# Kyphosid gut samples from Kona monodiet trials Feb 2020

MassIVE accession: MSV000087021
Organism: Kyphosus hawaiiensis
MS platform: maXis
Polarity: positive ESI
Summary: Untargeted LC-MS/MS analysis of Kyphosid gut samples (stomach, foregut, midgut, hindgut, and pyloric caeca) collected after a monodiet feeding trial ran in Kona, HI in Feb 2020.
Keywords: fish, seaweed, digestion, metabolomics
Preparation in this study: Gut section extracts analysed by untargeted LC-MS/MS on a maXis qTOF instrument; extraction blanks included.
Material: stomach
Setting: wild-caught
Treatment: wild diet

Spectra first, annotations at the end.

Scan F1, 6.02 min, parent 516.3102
86.095:9 100.115:6 104.107:22[C5H14NO+] 121.102:4 125.000:11[C2H6O4P+] 184.074:100[C5H15NO4P+] 185.078:10 498.299:5[C26H45NO6P+ (loss of H2O)] 498.384:5 516.309:12[C26H47NO7P+ precursor]
Scan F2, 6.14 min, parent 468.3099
86.096:6[C5H12N+] 104.106:19[C5H14NO+] 125.000:6[C2H6O4P+] 184.074:100[C5H15NO4P+] 185.075:7 285.244:7[C17H33O3+] 398.243:25 399.246:7 450.296:5[C22H45NO6P+ (loss of H2O)] 468.310:11[C22H47NO7P+ precursor]
Scan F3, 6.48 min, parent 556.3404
86.098:2 104.106:23[C5H14NO+] 125.000:9[C2H6O4P+] 184.074:100[C5H15NO4P+] 185.077:5 186.082:2 487.286:10[C28H42NO4P+•] 488.294:2 538.326:3 556.346:12[C29H51NO7P+ precursor]
Scan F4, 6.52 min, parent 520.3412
104.107:21[C5H14NO+] 105.111:3 125.000:3 144.102:7[C7H14NO2+] 184.074:100 185.078:7 236.151:13 481.233:13 502.328:5[C26H49NO6P+ (loss of H2O)] 520.347:15
Scan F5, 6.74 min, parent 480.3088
95.086:5[C7H11+] 135.117:5[C10H15+] 155.013:6 168.081:5[C12H10N+] 308.297:18[C20H38NO+] 309.295:5 339.292:100 340.297:29 363.193:7[C17H32O6P+] 421.213:10
Scan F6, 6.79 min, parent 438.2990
84.081:3[C5H10N+] 98.984:4[H4O4P+] 155.011:6[C3H8O5P+] 266.284:100[C18H36N+] 267.288:23 284.294:19[C18H38NO+] 285.300:7 365.262:3 420.283:4 438.300:9[C21H45NO6P+ precursor]
Scan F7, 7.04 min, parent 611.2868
465.231:5 466.236:4 494.269:6[C33H36NO3+] 538.258:26[C34H36NO5+ (loss of CH3N3O)] 539.262:10 565.281:9[C34H37N4O4+ (loss of CH2O2)] 566.285:4 567.298:29[C34H39N4O4+ (loss of CO2)] 568.300:9 611.286:100[C35H39N4O6+ precursor]
Scan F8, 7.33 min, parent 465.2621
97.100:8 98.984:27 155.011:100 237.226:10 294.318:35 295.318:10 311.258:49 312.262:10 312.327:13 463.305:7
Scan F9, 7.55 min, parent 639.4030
131.085:3[C10H11+] 221.153:5[C14H21O2+] 467.300:4 485.303:15 486.307:9 489.261:3 547.343:4[C35H47O5+ (loss of C5H9Na)] 621.392:15[C40H54NaO4+ (loss of H2O)] 622.398:6 639.403:100[C40H56NaO5+ precursor]
Scan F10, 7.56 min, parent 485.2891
85.101:3 95.086:2 98.984:5 155.011:13[C3H8O5P+] 173.020:6[C3H10O6P+] 239.238:3[C16H31O+] 311.260:2 313.275:100[C19H37O3+] 314.279:21 315.282:3
Scan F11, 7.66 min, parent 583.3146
97.101:12[C7H13+] 111.116:11[C8H15+] 121.101:14[C9H13+] 135.117:18[C10H15+] 247.243:34[C18H31+] 265.253:100[C18H33O+] 266.258:29 339.289:67[C21H39O3+] 340.293:28 543.240:14
Scan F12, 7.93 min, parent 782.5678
86.097:9[C5H12N+] 146.983:42 184.074:100 577.524:15[C40H67NO+•] 599.501:34 600.502:13 723.494:27[C39H73NaO8P+ (loss of C3H9N)] 724.497:11 780.567:15 782.567:32[C42H82NNaO8P+ precursor]
Scan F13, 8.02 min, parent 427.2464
90.977:6 109.100:5 158.965:6 167.106:21[C10H15O2+] 171.005:12 189.016:22[C8H6NaO4+] 301.143:20[C18H21O4+] 315.120:36[C16H20NaO5+] 316.124:10 427.245:100[C24H36NaO5+ precursor]
Scan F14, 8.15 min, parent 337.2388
123.044:12[C7H7O2+] 127.038:11 137.059:9[C8H9O2+] 139.039:100[C7H7O3+] 140.040:7 153.054:10 155.034:67[C7H7O4+] 156.035:8 165.056:47 337.238:40[C20H33O4+ precursor]
Scan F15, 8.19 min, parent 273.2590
81.069:26[C6H9+] 93.071:35[C7H9+] 95.086:36[C7H11+] 107.085:38[C8H11+] 109.102:31[C8H13+] 121.101:44[C9H13+] 137.132:29[C10H17+] 149.133:100[C11H17+] 161.132:26[C12H17+] 163.147:27[C12H19+]
Scan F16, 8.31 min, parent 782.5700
146.981:26[C2H5NaO4P+] 184.074:100 185.079:7 577.519:17 599.499:25[C37H68NaO4+] 600.499:10 723.495:27[C39H73NaO8P+ (loss of C3H9N)] 724.488:8[C38H72NNaO8P+ (loss of C4H10)] 779.485:10 782.564:31
Scan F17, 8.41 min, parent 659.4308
109.101:100[C8H13+] 119.086:18[C9H11+] 135.081:24[C9H11O+] 147.081:29[C10H11O+] 149.096:20[C10H13O+] 157.102:24[C12H13+] 161.097:21[C11H13O+] 171.117:19[C13H15+] 199.148:17[C15H19+] 213.128:23[C15H17O+]
Scan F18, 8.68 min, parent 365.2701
123.044:9[C7H7O2+] 127.039:9[C6H7O3+] 137.060:15[C8H9O2+] 139.039:100[C7H7O3+] 140.043:7 153.055:7[C8H9O3+] 155.034:82[C7H7O4+] 156.038:6 165.055:42[C9H9O3+] 365.270:75[C22H37O4+ precursor]
Scan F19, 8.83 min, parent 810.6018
184.074:100[C5H15NO4P+] 185.077:5 522.380:3 806.593:5 807.595:20 808.608:84 810.610:19
Scan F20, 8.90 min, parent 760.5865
124.999:2 184.074:100[C5H15NO4P+] 185.077:5 758.592:31 760.591:10[C42H83NO8P+ precursor]
Scan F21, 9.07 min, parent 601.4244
119.085:11[C9H11+] 121.101:17[C9H13+] 145.102:22[C11H13+] 159.116:23[C12H15+] 165.092:71[C10H13O2+] 203.144:33 221.154:100[C14H21O2+] 222.156:22 340.242:14 601.421:12[C40H57O4+ precursor]
Scan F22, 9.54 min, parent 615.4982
173.134:6 187.147:5[C14H19+] 201.165:12 257.245:7 267.213:18 285.222:26[C20H29O+] 313.274:100[C19H37O3+] 314.279:23 359.257:13[C23H35O3+] 615.501:10[C39H67O5+ precursor]
Scan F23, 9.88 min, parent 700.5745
252.270:10 264.270:100[C18H34N+] 265.273:22 282.281:12[C18H36NO+] 283.285:3 502.498:7[C34H64NO+] 520.511:14[C34H66NO2+] 521.515:6 682.561:8[C40H76NO7+ (loss of H2O)] 683.564:5

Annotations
F1 (516.3102): [M+H]+ of LPC 18:4, C26H46NO7P (rule-based lipid annotation). The chain is known only by its carbons and double bonds.
F2 (468.3099): Level 3: LPC 14:0 | C22H46NO7P | [M+H]+.
F3 (556.3404): Lipid: LPC 21:5 (C29H50NO7P, [M+H]+). Double-bond position and branching are not determined.
F4 (520.3412): Lipid: LPC 18:2 (C26H50NO7P, [M+H]+). The chain is known only by its carbons and double bonds.
F5 (480.3088): Level 3: LPE 18:1 | C23H46NO7P | [M+H]+. The chain is known only by its carbons and double bonds.
F6 (438.2990): [M+H]+ of C21H44NO6P. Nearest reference: LPE O-16:1; the fit is partial. The chain is known only by its carbons and double bonds. (ether lysophosphatidylethanolamine)
F7 (611.2868): C35H39N4O6+; most likely C35H38N4O6 as [M+H]+. No structure assigned. Class: Tetrapyrroles and derivatives.
F8 (465.2621): Unknown.
F9 (639.4030): C40H56NaO5+; most likely C40H56O5 as [M+Na]+. No structure assigned. Class: Prenol lipids.
Chance of each structure for C40H56O5 [M+Na]+: Fucoxanthinol, CC(C=C=C1C(C)(C)CC(O)CC1(C)O)=CC=CC(C)=CC=CC=C(C)C=CC=C(C)C(=O)CC12OC1(C)CC(O)CC2(C)C: 29%; Allenicmytiloxanthin, CC(C=C=C1C(C)(C)CC(O)CC1(C)O)=CC=CC(C)=CC=CC=C(C)C=CC=C(C)C(O)=CC(=O)C1(C)CC(O)CC1(C)C: 3%; other: 68%
F10 (485.2891): [M+H]+ of LPG 16:0, C22H45O9P; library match, given at the level the spectrum supports. Branching and the place of the chain on the backbone are not determined.
F11 (583.3146): C27H51O11S+; most likely C27H50O11S as [M+H]+. No structure assigned. Class: Glycerolipids.
F12 (782.5678): Ion formula C42H82NNaO8P+; adduct and structure open. Class: Glycerophospholipids.
F13 (427.2464): C24H36NaO5+; most likely C24H36O5 as [M+Na]+. No structure assigned. Class: Benzene and substituted derivatives. Estimated probability 0.97.
Chance of each structure for C24H36O5 [M+Na]+: CCCCC(CC)COC(=O)c1ccccc1C(=O)OCC(CC)CCC(C)=O (in silico): 8%; 2-O-octanoyl 1-O-octyl benzene-1,2-dicarboxylate, CCCCCCCCOC(=O)c1ccccc1C(=O)OC(=O)CCCCCCC: 5%; other: 87%
F14 (337.2388): C20H33O4+; most likely C20H32O4 as [M+H]+. No structure assigned. Class: Organooxygen compounds.
Chance of each structure for C20H32O4 [M+H]+: 1-[2,4,6-trihydroxyphenyl]-1-tetradecanone, CCCCCCCCCCCCCC(=O)c1c(O)cc(O)cc1O: 46%; 1-(2,3,4-trihydroxyphenyl)tetradecan-1-one, CCCCCCCCCCCCCC(=O)c1ccc(O)c(O)c1O: 6%; other: 48%
F15 (273.2590): Ion formula C20H33+; adduct and structure open.
F16 (782.5700): Ion formula C42H82NNaO8P+; adduct and structure open. Class: Glycerophospholipids. Estimated probability 0.97.
F17 (659.4308): [M+H]+ of Fucoxanthin (C42H58O6); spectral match. CC(=O)OC1CC(C)(C)C(=C=CC(C)=CC=CC(C)=CC=CC=C(C)C=CC=C(C)C(=O)CC23OC2(C)CC(O)CC3(C)C)C(C)(O)C1
F18 (365.2701): Ion formula C22H37O4+; adduct and structure open. Class: Organooxygen compounds. Estimated probability 1.00.
F19 (810.6018): Lipid: PC 38:4 (C46H84NO8P, [M+H]+). Sum composition; the individual chains are not resolved.
F20 (760.5865): phosphatidylcholine; PC 34:1; C42H82NO8P; [M+H]+.
F21 (601.4244): Ion formula C40H57O4+; adduct and structure open. Class: Prenol lipids. Estimated probability 1.00.
F22 (615.4982): C39H67O5+; most likely C39H66O5 as [M+H]+. No structure assigned. Class: Glycerolipids.
F23 (700.5745): HexCer 18:1;O2/16:0, C40H77NO8, [M+H]+; hexosylceramide by its class-specific fragments.
